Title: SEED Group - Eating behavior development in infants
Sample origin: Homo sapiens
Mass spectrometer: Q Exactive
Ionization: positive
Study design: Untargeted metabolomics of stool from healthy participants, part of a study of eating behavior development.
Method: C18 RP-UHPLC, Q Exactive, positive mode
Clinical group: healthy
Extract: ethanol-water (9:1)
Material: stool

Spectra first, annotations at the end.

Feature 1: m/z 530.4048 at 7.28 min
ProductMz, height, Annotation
55.0547, 8, C4H7+
57.0703, 47, C4H9+
69.0702, 5, C5H9+
71.0858, 100, C5H11+
73.0286, 23, C3H5O2+
73.0650, 10, C4H9O+
85.1012, 61, C6H13+
87.0441, 38, C4H7O2+
89.0597, 91, 
93.0699, 7, C7H9+
119.0490, 5, C8H7O+
121.0647, 52, C8H9O+
131.0702, 21, C6H11O3+
133.0858, 62, 
135.0802, 11, C9H11O+
147.0803, 20, C10H11O+
149.0960, 9, C10H13O+
163.1116, 7, C11H15O+
165.0909, 26, C10H13O2+
175.0963, 7, C8H15O4+
175.1118, 6, C12H15O+
177.1119, 10, 
209.1173, 13, C12H17O3+
211.1329, 5, C12H19O3+
247.2054, 58, C17H27O+
271.1533, 5, C14H23O5+
283.1898, 8, C16H27O4+
291.2311, 39, C19H31O2+
315.1798, 15, C16H27O6+
319.1359, 31, 
320.1395, 9, 
335.2574, 10, 
359.2065, 8, C18H31O7+
369.2270, 7, 
447.3466, 8, C28H47O4+ loss of CH9NO3
471.3299, 5, C26H47O7+ loss of C3H9N
Feature 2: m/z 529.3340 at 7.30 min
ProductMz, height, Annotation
57.0703, 2, C4H9+
71.0858, 3, C5H11+
73.0286, 1, 
85.1012, 2, C6H13+
87.0441, 1, C4H7O2+
89.0596, 4, C4H9O2+
115.0752, 1, 
121.0648, 2, C8H9O+
133.0858, 3, 
147.0803, 1, 
165.0911, 1, 
247.2052, 1, C17H27O+
261.1305, 3, C10H22NaO6+
275.1096, 8, C10H20NaO7+
291.2308, 2, 
301.1245, 1, 
319.1359, 32, C12H24NaO8+
320.1390, 2, 
471.3289, 7, C24H48NaO7+ loss of C2H2O2
485.3067, 1, 
529.3345, 100, C26H50NaO9+ (precursor)
Feature 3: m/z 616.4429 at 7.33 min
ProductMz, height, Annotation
57.0703, 9, C4H9+
69.0701, 2, 
71.0494, 3, C4H7O+
71.0858, 20, C5H11+
73.0286, 38, 
81.0699, 3, 
85.1012, 13, C6H13+
87.0441, 10, C4H7O2+
89.0597, 21, 
93.0698, 3, C7H9+
95.0855, 3, 
107.0854, 2, 
109.1010, 3, 
115.0753, 100, C6H11O2+
116.0787, 2, 
119.0855, 2, C9H11+
121.0647, 10, C8H9O+
121.1008, 2, 
133.0858, 12, 
135.1165, 2, 
147.0803, 6, C10H11O+
149.0958, 2, C10H13O+
149.1324, 2, 
159.1017, 7, C8H15O3+
163.1117, 2, C11H15O+
165.0910, 7, C10H13O2+
177.1122, 3, 
209.1171, 3, C12H17O3+
247.2053, 11, C17H27O+
291.2312, 13, C19H31O2+
359.2939, 3, 
447.3459, 4, 
616.4440, 4, C33H62NO9+ (precursor)
Feature 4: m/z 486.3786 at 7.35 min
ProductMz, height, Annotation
55.0547, 6, C4H7+
57.0703, 41, C4H9+
71.0858, 81, C5H11+
73.0286, 30, C3H5O2+
73.0649, 6, C4H9O+
81.0701, 10, C6H9+
85.1012, 46, C6H13+
87.0441, 28, C4H7O2+
89.0597, 100, 
91.0542, 7, C7H7+
93.0699, 11, C7H9+
95.0855, 12, C7H11+
107.0703, 7, C4H11O3+
107.0853, 6, C8H11+
117.0545, 16, C5H9O3+
119.0853, 7, C9H11+
121.0647, 58, C8H9O+
121.1012, 7, 
133.0654, 6, C9H9O+
133.0859, 49, 
135.0803, 14, C9H11O+
147.0804, 21, C10H11O+
149.0960, 18, C10H13O+
165.0910, 38, C10H13O2+
175.1117, 9, C12H15O+
177.1121, 13, 
209.1169, 7, C12H17O3+
219.1378, 8, C14H19O2+
227.1275, 7, C12H19O4+
247.2054, 28, C17H27O+
271.1535, 11, C14H23O5+
291.2311, 55, 
315.1799, 20, C16H27O6+
325.1998, 8, 
447.3473, 10, 
469.3551, 7, 
Feature 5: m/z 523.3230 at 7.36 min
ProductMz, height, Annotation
55.0547, 6, C4H7+
57.0703, 11, C4H9+
67.0545, 7, C5H7+
69.0701, 8, C5H9+
71.0857, 9, C5H11+
73.0651, 7, C4H9O+
79.0543, 5, C6H7+
81.0700, 13, C6H9+
83.0856, 6, C6H11+
85.1012, 11, C6H13+
86.0964, 5, 
87.0440, 8, C4H7O2+
89.0597, 28, 
93.0699, 9, C7H9+
95.0855, 15, C7H11+
97.1010, 5, C7H13+
104.1068, 10, 
107.0856, 8, C8H11+
109.1011, 14, C8H13+
121.0647, 5, C8H9O+
121.1011, 9, 
123.1167, 9, C9H15+
133.0859, 12, 
135.1166, 8, C10H15+
136.0755, 5, 
149.1323, 5, C11H17+
163.1480, 5, C12H19+
184.0731, 9, C9H12O4+•
227.2003, 5, C14H27O2+
255.2316, 28, C16H31O2+
343.2610, 22, C21H36NaO2+
403.2815, 58, C23H40NaO4+
404.2831, 5, 
463.3021, 67, C25H44NaO6+ loss of C2H4O2
464.3066, 9, 
523.3231, 100, C27H48NaO8+ (precursor)
Feature 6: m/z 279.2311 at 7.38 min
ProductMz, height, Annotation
55.0547, 4, C4H7+
67.0545, 67, C5H7+
69.0702, 8, C5H9+
79.0543, 4, 
81.0700, 88, C6H9+
83.0856, 7, C6H11+
93.0698, 5, C7H9+
95.0855, 100, C7H11+
96.0889, 3, 
97.1012, 5, C7H13+
105.0698, 3, 
107.0855, 6, C8H11+
109.1012, 92, C8H13+
110.1043, 3, 
119.0854, 4, 
121.1012, 8, 
123.1167, 43, C9H15+
131.0856, 4, 
133.1012, 5, 
135.1168, 5, C10H15+
137.1326, 9, C10H17+
147.1166, 5, C11H15+
149.0233, 3, 
149.1326, 3, 
151.1479, 3, 
159.1169, 4, 
161.1326, 4, C12H17+
165.1273, 3, 
173.1323, 4, 
179.1428, 3, 
187.1480, 3, 
204.0434, 5, 
223.1684, 3, 
243.2103, 3, 
261.2208, 7, C18H29O+ loss of H2O
279.2315, 28, C18H31O2+ (precursor)
Feature 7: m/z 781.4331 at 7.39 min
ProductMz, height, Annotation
57.0703, 17, C4H9+
67.0546, 42, C5H7+
71.0858, 27, C5H11+
73.0287, 13, C3H5O2+
79.0544, 32, C6H7+
81.0700, 55, C6H9+
85.1013, 13, C6H13+
87.0441, 41, C4H7O2+
89.0597, 100, C4H9O2+
91.0542, 32, C7H7+
93.0699, 48, C7H9+
95.0855, 59, C7H11+
105.0698, 30, C8H9+
107.0855, 43, C8H11+
109.1012, 32, C8H13+
117.0701, 14, C9H9+
119.0855, 36, C9H11+
121.1012, 39, 
131.0854, 23, C10H11+
133.0859, 52, 
133.1013, 38, 
135.1168, 26, C10H15+
145.1012, 27, C11H13+
147.1170, 25, C11H15+
149.1324, 16, C11H17+
159.1170, 22, C12H15+
161.1323, 17, C12H17+
173.1327, 15, C13H17+
175.1485, 14, C13H19+
177.1123, 12, C8H17O4+
481.3273, 24, 
541.3501, 21, 
601.3699, 21, 
661.3934, 17, C37H57O10+
721.4140, 15, C39H61O12+ loss of C2H4O2
781.4350, 35, C41H65O14+ (precursor)
Feature 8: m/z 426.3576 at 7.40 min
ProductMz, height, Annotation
60.0812, 13, C3H10N+
85.0285, 100, C4H5O2+
95.0855, 2, 
144.1019, 3, 
367.2846, 2, 
426.3577, 39, C25H48NO4+ (precursor)
Feature 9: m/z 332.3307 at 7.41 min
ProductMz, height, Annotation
58.0656, 20, C3H8N+
91.0542, 55, C7H7+
92.0575, 2, 
227.2009, 3, 
240.2685, 27, C16H34N+ loss of C7H8
241.2717, 2, 
332.3308, 100, C23H42N+ (precursor)
Feature 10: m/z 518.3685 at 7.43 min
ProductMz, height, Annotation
55.0547, 7, C4H7+
57.0703, 6, C4H9+
67.0545, 22, C5H7+
69.0701, 21, C5H9+
71.0858, 4, C5H11+
79.0543, 5, C6H7+
81.0700, 65, C6H9+
83.0856, 25, C6H11+
85.1012, 2, 
89.0596, 3, 
93.0698, 9, C7H9+
95.0855, 100, C7H11+
96.0888, 3, 
97.1012, 23, C7H13+
107.0855, 13, C8H11+
109.1012, 72, C8H13+
111.1167, 11, C8H15+
121.1011, 24, 
123.1168, 41, C9H15+
125.1323, 4, C9H17+
135.1168, 28, C10H15+
137.1324, 25, C10H17+
149.1325, 29, C11H17+
151.1481, 26, C11H19+
163.1480, 25, C12H19+
165.1638, 23, C12H21+
177.1637, 21, C13H21+
179.1794, 10, C13H23+
191.1793, 18, C14H23+
205.1950, 14, C15H25+
219.2105, 3, 
261.2574, 66, C19H33+
262.2608, 6, 
321.2779, 9, C21H37O2+
381.3010, 3, 
447.3466, 6, 
Feature 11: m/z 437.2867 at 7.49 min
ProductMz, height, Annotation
57.0339, 7, C3H5O+
57.0703, 8, C4H9+
59.0496, 12, C3H7O+
67.0544, 2, 
69.0702, 4, 
71.0858, 6, C5H11+
81.0701, 4, C6H9+
83.0105, 4, 
83.0855, 2, 
85.0285, 4, 
85.1012, 4, C6H13+
89.0597, 11, 
95.0856, 6, C7H11+
97.1011, 3, 
98.9840, 2, 
103.0388, 4, 
109.1011, 5, C8H13+
117.0905, 3, 
123.1166, 2, 
131.0700, 3, 
133.0856, 4, 
227.2007, 100, C14H27O2+
228.2041, 28, 
317.2450, 15, C19H34NaO2+
377.2664, 53, C21H38NaO4+ loss of C2H4O2
378.2696, 5, 
437.2882, 80, C23H42NaO6+ (precursor)
Feature 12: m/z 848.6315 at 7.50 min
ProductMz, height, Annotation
57.0703, 21, C4H9+
59.0495, 2, 
67.0546, 3, 
69.0702, 4, C5H9+
71.0858, 24, C5H11+
73.0287, 4, 
73.0650, 11, C4H9O+
79.0544, 2, 
81.0701, 4, 
83.0856, 5, C6H11+
85.1013, 16, C6H13+
87.0441, 18, C4H7O2+
89.0597, 100, C4H9O2+
90.0631, 2, 
91.0542, 3, 
93.0698, 3, 
95.0855, 3, 
97.1012, 4, C7H13+
105.0698, 2, 
107.0702, 3, 
107.0854, 3, 
109.1012, 2, 
111.1169, 2, 
117.0909, 9, C6H13O2+
119.0856, 3, 
121.1010, 3, 
131.0704, 5, C6H11O3+
131.0853, 2, 
133.0859, 47, 
145.1014, 2, 
175.0965, 2, 
177.1122, 12, C8H17O4+
221.1385, 3, 
447.3471, 5, C28H47O4+
Feature 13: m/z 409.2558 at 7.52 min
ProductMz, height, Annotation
55.0546, 2, 
57.0703, 2, 
67.0545, 14, C5H7+
69.0702, 6, C5H9+
71.0859, 1, 
81.0700, 23, C6H9+
83.0105, 5, C2H4NaO2+
83.0856, 4, C6H11+
86.0965, 1, 
89.0597, 1, 
95.0855, 60, C7H11+
96.0887, 2, 
97.1011, 3, C7H13+
109.1012, 27, C8H13+
111.1169, 2, 
123.1167, 9, C9H15+
128.1069, 1, 
137.1325, 5, C10H17+
145.1334, 3, 
151.1479, 3, C11H19+
207.2107, 15, C15H27+
267.2310, 2, 
289.2135, 2, 
349.2350, 33, C19H34NaO4+ loss of C2H4O2
350.2395, 2, 
409.2552, 100, C21H38NaO6+ (precursor)
Feature 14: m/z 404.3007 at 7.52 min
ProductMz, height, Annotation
55.0547, 3, 
57.0703, 2, 
67.0545, 22, C5H7+
69.0702, 10, C5H9+
81.0700, 36, C6H9+
83.0856, 7, C6H11+
95.0855, 100, C7H11+
96.0889, 3, 
97.1012, 6, C7H13+
109.1012, 48, C8H13+
110.1044, 2, 
111.1168, 5, C8H15+
123.1168, 21, C9H15+
137.1324, 9, C10H17+
151.1481, 6, C11H19+
207.2107, 44, C15H27+
208.2139, 3, 
225.2216, 2, 
267.2315, 12, C17H31O2+
281.2470, 2, 
327.2526, 7, C19H35O4+ loss of C2H7NO2
Feature 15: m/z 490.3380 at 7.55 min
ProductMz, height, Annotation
55.0546, 3, 
57.0703, 16, C4H9+
67.0545, 10, C5H7+
69.0701, 8, C5H9+
71.0858, 9, C5H11+
79.0544, 15, C6H7+
81.0700, 17, C6H9+
83.0856, 6, C6H11+
85.1012, 7, C6H13+
93.0698, 25, C7H9+
95.0855, 18, C7H11+
97.1011, 6, C7H13+
107.0854, 23, C8H11+
109.1011, 10, C8H13+
111.1166, 3, 
121.1011, 35, 
123.1167, 7, C9H15+
135.1167, 22, C10H15+
137.1324, 4, C10H17+
149.1324, 23, C11H17+
151.1481, 2, 
163.1480, 13, C12H19+
177.1637, 8, C13H21+
191.1792, 3, 
205.1948, 3, 
233.2263, 100, C17H29+
234.2298, 8, 
237.2210, 7, C16H29O+
251.2364, 2, 
293.2466, 4, C19H33O2+
297.2415, 3, 
353.2689, 3, 
413.2899, 3, 
447.3471, 4, 
Feature 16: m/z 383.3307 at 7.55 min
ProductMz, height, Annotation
67.0545, 16, C5H7+
69.0702, 24, C5H9+
71.0858, 17, C5H11+
81.0700, 52, C6H9+
83.0856, 17, C6H11+
93.0697, 17, C7H9+
95.0855, 67, C7H11+
105.0698, 22, C8H9+
107.0855, 32, C8H11+
109.1012, 53, C8H13+
119.0855, 24, C9H11+
121.1011, 28, 
123.1168, 27, C9H15+
133.1011, 62, 
135.1168, 27, C10H15+
137.1325, 22, C10H17+
145.1011, 34, C11H13+
147.1169, 30, C11H15+
149.1327, 29, C11H17+
151.1119, 38, C10H15O+
157.1011, 37, C12H13+
159.1168, 46, C12H15+
161.1325, 20, C12H17+
163.1481, 17, C12H19+
173.1326, 17, C13H17+
175.1116, 29, C12H15O+
185.1328, 17, C14H17+
201.1634, 22, C15H21+
213.1632, 21, C16H21+
227.1790, 16, C17H23+
239.1795, 17, C18H23+
245.2264, 22, C18H29+
253.1945, 26, C19H25+
271.2061, 21, C19H27O+
365.3204, 75, C27H41+ loss of H2O
383.3303, 100, C27H43O+ (precursor)
Feature 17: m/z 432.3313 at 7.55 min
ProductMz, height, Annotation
55.0547, 17, C4H7+
57.0703, 29, C4H9+
67.0546, 22, C5H7+
69.0702, 75, C5H9+
71.0858, 14, C5H11+
81.0700, 76, C6H9+
83.0856, 87, C6H11+
85.1012, 5, C6H13+
89.0597, 45, 
95.0855, 100, C7H11+
97.1012, 89, C7H13+
109.1012, 87, C8H13+
110.1043, 4, 
111.1168, 52, C8H15+
121.1010, 3, 
123.1168, 64, C9H15+
125.1325, 32, C9H17+
133.0859, 28, 
137.1324, 49, C10H17+
139.1478, 11, C10H19+
149.1324, 3, 
151.0754, 29, C9H11O2+
151.1481, 42, C11H19+
153.1637, 5, C11H21+
165.1639, 29, C12H21+
177.0908, 7, C11H13O2+
177.1126, 6, 
179.1795, 20, C13H23+
191.1068, 8, C12H15O2+
205.1223, 7, C13H17O2+
235.2419, 63, C17H31+
236.2453, 4, 
295.2622, 5, C19H35O2+
295.2987, 4, C20H39O+
373.2700, 4, 
415.2541, 5, 
Feature 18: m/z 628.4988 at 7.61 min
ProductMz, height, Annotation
57.0703, 25, C4H9+
69.0702, 4, C5H9+
71.0858, 28, C5H11+
73.0650, 8, C4H9O+
83.0856, 5, C6H11+
85.1013, 17, C6H13+
87.0441, 8, C4H7O2+
89.0597, 100, C4H9O2+
97.1012, 6, C7H13+
99.1169, 2, C7H15+
107.0703, 2, C4H11O3+
111.1168, 3, C8H15+
117.0910, 7, C6H13O2+
131.0703, 2, C6H11O3+
133.0859, 48, 
172.9427, 4, 
177.1121, 14, C8H17O4+
190.9530, 2, 
221.1386, 2, C10H21O5+
285.2784, 3, C18H37O2+
447.3468, 4, 

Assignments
1 (530.4048): C29H56NO7+; most likely C29H52O7 as [M+NH4]+. No structure assigned.
Structure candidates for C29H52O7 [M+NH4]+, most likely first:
- CCCCCCCCCc1ccc(OCCOCCOCCOCCOCCOCCOCC)cc1 0.06
- CCCCCCCCCCCc1ccc(OCCOCCOCCOCCOCCOCCO)cc1 (in silico) 0.05
- other 0.89
2 (529.3340): C26H50NaO9+; most likely C26H50O9 as [M+Na]+. No structure assigned.
Structure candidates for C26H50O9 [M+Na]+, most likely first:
- CCCCCCCCCCCCCC(=O)OCCOCCOCCOCCOCCOCC(=O)O (in silico) 0.22
- other 0.78
3 (616.4429): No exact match. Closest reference: Nonoxynol-9, CCCCCCCCCc1ccc(OCCOCCOCCOCCOCCOCCOCCOCCOCCO)cc1 ([M+NH4]+ 634.4525), shifted by -18.0106 (-H2O). That gives C33H62NO9+. The formula is firmer than the structure.
4 (486.3786): Ion formula C27H52NO6+; adduct and structure open. Estimated probability 0.93.
5 (523.3230): C27H48NaO8+; most likely C27H48O8 as [M+Na]+. No structure assigned.
Structure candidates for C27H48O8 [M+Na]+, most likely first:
- 2,3-diacetyloxypropyl 12-acetyloxyoctadecanoate, CCCCCCC(CCCCCCCCCCC(=O)OCC(COC(C)=O)OC(C)=O)OC(C)=O 0.12
- other 0.88
6 (279.2311): Ion formula C18H31O2+; adduct and structure open.
7 (781.4331): C41H65O14+ fits the precursor and fragments; [M+H]+ of C41H64O14. Structure not assigned.
8 (426.3576): Ion formula C25H48NO4+; adduct and structure open. Likely class: Fatty Acyls. Estimated probability 1.00.
9 (332.3307): [M]+ of C23H42N: Benzyl-dimethyl-tetradecylammonium, CCCCCCCCCCCCCC[N+](C)(C)Cc1ccccc1, or an isomer much like it. Estimated probability 0.97.
Structure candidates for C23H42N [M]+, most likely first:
- Benzyl-dimethyl-tetradecylammonium, CCCCCCCCCCCCCC[N+](C)(C)Cc1ccccc1 0.97
- other 0.03
10 (518.3685): C27H52NO8+; most likely C27H48O8 as [M+NH4]+. No structure assigned. Likely class: Carboxylic acids and derivatives.
11 (437.2867): C23H42NaO6+; most likely C23H42O6 as [M+Na]+. No structure assigned. Estimated probability 0.98.
12 (848.6315): C42H90NO15+; most likely C42H86O15 as [M+NH4]+. No structure assigned. Likely class: Organooxygen compounds.
Structure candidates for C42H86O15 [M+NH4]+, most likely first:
- CCCCCCCCCCCCCCOCCOCCOCCOCCOCCOCCOCCOCCOCCOCCOCCOCCOCCOCCO 0.30
- other 0.70
13 (409.2558): C21H38NaO6+; most likely C21H38O6 as [M+Na]+. No structure assigned.
Structure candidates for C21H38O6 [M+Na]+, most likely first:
- (2,3-diacetyloxy-4-methyltetradecyl) acetate, CCCCCCCCCCC(C)C(OC(C)=O)C(COC(C)=O)OC(C)=O 0.05
- (6,10-diacetyloxy-3,7,11-trimethyldodecyl) acetate, CC(=O)OCCC(C)CCC(OC(C)=O)C(C)CCC(OC(C)=O)C(C)C 0.05
- CCCCCCCCCCCCC(OC(C)=O)C(COC(C)=O)OC(C)=O (in silico) 0.04
- other 0.86
14 (404.3007): C21H42NO6+; most likely C21H38O6 as [M+NH4]+. No structure assigned.
15 (490.3380): C25H48NO8+; most likely C25H44O8 as [M+NH4]+. No structure assigned. Likely class: Carboxylic acids and derivatives.
16 (383.3307): Ion formula C27H43O+; adduct and structure open. Likely class: Steroids and steroid derivatives. Estimated probability 1.00.
17 (432.3313): C23H46NO6+; most likely C23H42O6 as [M+NH4]+. No structure assigned.
18 (628.4988): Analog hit: Polidocanol | CCCCCCCCCCCCOCCOCCOCCOCCOCCOCCOCCOCCOCCO | [M+NH4]+ | delta +28.0313 | +C2H4. Ion C32H70NO10+, neutral C32H66O10. Suggests C2H4 more (chain two carbons longer, or two methyls).
